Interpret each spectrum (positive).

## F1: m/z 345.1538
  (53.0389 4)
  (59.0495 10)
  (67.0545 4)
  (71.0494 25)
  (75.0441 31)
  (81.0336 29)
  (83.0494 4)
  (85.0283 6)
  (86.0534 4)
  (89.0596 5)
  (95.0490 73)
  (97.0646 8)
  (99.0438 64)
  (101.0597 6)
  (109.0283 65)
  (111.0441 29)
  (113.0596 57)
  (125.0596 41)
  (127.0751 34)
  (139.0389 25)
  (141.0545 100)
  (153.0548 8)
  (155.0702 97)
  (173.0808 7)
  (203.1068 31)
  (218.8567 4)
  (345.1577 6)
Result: The ion is C16H25O8+. RT = 317 s.
Peak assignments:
- m/z 345.1577 C16H25O8+ (precursor)
- m/z 203.1068 C13H15O2+ (C3H10O6 lost)
- m/z 173.0808 C8H13O4+ (C8H12O4 lost)
- m/z 155.0702 C8H11O3+ (C8H14O5 lost)
- m/z 153.0548 C8H9O3+ (C8H16O5 lost)
- m/z 141.0545 C7H9O3+
- m/z 139.0389 C7H7O3+
- m/z 127.0751 C7H11O2+
- m/z 125.0596 C7H9O2+
- m/z 113.0596 C6H9O2+
- m/z 111.0441 C6H7O2+
- m/z 109.0283 C6H5O2+
- m/z 101.0597 C5H9O2+
- m/z 99.0438 C5H7O2+
- m/z 97.0646 C6H9O+
- m/z 95.0490 C6H7O+
- m/z 89.0596 C4H9O2+
- m/z 85.0283 C4H5O2+
- m/z 83.0494 C5H7O+
- m/z 81.0336 C5H5O+
- m/z 75.0441 C3H7O2+
- m/z 71.0494 C4H7O+
- m/z 67.0545 C5H7+
- m/z 59.0495 C3H7O+
- m/z 53.0389 C4H5+

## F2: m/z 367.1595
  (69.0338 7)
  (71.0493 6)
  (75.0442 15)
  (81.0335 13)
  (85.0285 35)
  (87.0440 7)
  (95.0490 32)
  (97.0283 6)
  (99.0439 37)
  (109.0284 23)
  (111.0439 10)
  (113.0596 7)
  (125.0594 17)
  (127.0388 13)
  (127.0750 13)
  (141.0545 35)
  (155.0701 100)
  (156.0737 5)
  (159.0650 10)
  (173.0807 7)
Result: Ion formula probably C15H27O10+. RT = 313 s.
Peak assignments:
- m/z 173.0807 C8H13O4+ (C7H14O6 lost)
- m/z 159.0650 C7H11O4+
- m/z 155.0701 C8H11O3+
- m/z 141.0545 C7H9O3+
- m/z 127.0750 C7H11O2+
- m/z 127.0388 C6H7O3+
- m/z 125.0594 C7H9O2+
- m/z 113.0596 C6H9O2+
- m/z 111.0439 C6H7O2+
- m/z 109.0284 C6H5O2+
- m/z 99.0439 C5H7O2+
- m/z 97.0283 C5H5O2+
- m/z 95.0490 C6H7O+
- m/z 87.0440 C4H7O2+
- m/z 85.0285 C4H5O2+
- m/z 81.0335 C5H5O+
- m/z 75.0442 C3H7O2+
- m/z 71.0493 C4H7O+
- m/z 69.0338 C4H5O+

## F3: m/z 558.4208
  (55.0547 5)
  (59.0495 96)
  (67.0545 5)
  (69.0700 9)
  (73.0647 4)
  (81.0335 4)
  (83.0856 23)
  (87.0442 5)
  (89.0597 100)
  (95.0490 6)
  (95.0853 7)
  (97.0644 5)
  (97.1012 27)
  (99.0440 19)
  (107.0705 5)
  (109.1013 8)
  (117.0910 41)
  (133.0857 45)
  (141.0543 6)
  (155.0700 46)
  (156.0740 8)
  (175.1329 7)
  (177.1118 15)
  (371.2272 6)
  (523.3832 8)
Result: C27H60NO10+; most likely C27H56O10 as [M+NH4]+. No structure assigned. Class: Organooxygen compounds. RT = 289 s.
Structure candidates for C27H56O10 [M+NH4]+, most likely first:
- 0.09 OCCCCCCCCCCCOCCOCCOCCOCCOCCOCCOCCOCCO (in silico)
- 0.06 CCCCCCCCCC(O)COCCOCCOCCOCCOCCOCCOCCOCCO
- 0.85 other
Peak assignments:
- m/z 523.3832 C27H55O9+ (H2O + NH3 lost)
- m/z 371.2272 C16H35O9+ (C11H25NO lost)
- m/z 177.1118 C8H17O4+
- m/z 175.1329 C9H19O3+
- m/z 155.0700 C8H11O3+
- m/z 141.0543 C7H9O3+
- m/z 133.0857 C6H13O3+
- m/z 117.0910 C6H13O2+
- m/z 109.1013 C8H13+
- m/z 107.0705 C4H11O3+
- m/z 99.0440 C5H7O2+
- m/z 97.1012 C7H13+
- m/z 97.0644 C6H9O+
- m/z 95.0853 C7H11+
- m/z 95.0490 C6H7O+
- m/z 89.0597 C4H9O2+
- m/z 87.0442 C4H7O2+
- m/z 83.0856 C6H11+
- m/z 81.0335 C5H5O+
- m/z 73.0647 C4H9O+
- m/z 69.0700 C5H9+
- m/z 67.0545 C5H7+
- m/z 59.0495 C3H7O+
- m/z 55.0547 C4H7+

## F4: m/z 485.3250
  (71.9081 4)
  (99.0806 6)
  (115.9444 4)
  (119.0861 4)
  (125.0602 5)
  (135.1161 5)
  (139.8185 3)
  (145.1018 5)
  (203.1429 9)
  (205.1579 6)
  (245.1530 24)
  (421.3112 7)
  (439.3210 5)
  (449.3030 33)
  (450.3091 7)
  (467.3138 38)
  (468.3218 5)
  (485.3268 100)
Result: The ion is C30H45O5+. Class: Prenol lipids. RT = 316 s.
Peak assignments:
- m/z 485.3268 C30H45O5+ (precursor)
- m/z 468.3218 C30H44O4+•
- m/z 467.3138 C30H43O4+ (H2O lost)
- m/z 439.3210 C29H43O3+ (CH2O2 lost)
- m/z 421.3112 C29H41O2+ (CH2O2 + H2O lost)
- m/z 245.1530 C16H21O2+
- m/z 205.1579 C14H21O+
- m/z 203.1429 C14H19O+
- m/z 145.1018 C11H13+
- m/z 135.1161 C10H15+
- m/z 125.0602 C7H9O2+
- m/z 119.0861 C9H11+
- m/z 99.0806 C6H11O+

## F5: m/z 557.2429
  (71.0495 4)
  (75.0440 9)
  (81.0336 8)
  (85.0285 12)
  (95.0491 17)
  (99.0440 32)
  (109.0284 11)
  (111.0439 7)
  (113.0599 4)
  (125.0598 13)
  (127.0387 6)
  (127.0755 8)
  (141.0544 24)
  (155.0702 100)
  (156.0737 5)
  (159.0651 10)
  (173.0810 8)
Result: The ion is C23H41O15+. RT = 310 s.
Peak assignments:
- m/z 173.0810 C8H13O4+
- m/z 159.0651 C7H11O4+
- m/z 155.0702 C8H11O3+
- m/z 141.0544 C7H9O3+
- m/z 127.0755 C7H11O2+
- m/z 127.0387 C6H7O3+
- m/z 125.0598 C7H9O2+
- m/z 113.0599 C6H9O2+
- m/z 111.0439 C6H7O2+
- m/z 109.0284 C6H5O2+
- m/z 99.0440 C5H7O2+
- m/z 95.0491 C6H7O+
- m/z 85.0285 C4H5O2+
- m/z 81.0336 C5H5O+
- m/z 75.0440 C3H7O2+
- m/z 71.0495 C4H7O+

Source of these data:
Organism: Homo sapiens
Acquired on: Q Exactive
Extract: 80% methanol
Time: 16:00 h
Material: saliva
Title: SEED - Saliva Dataset
Keywords: saliva, human, SEED
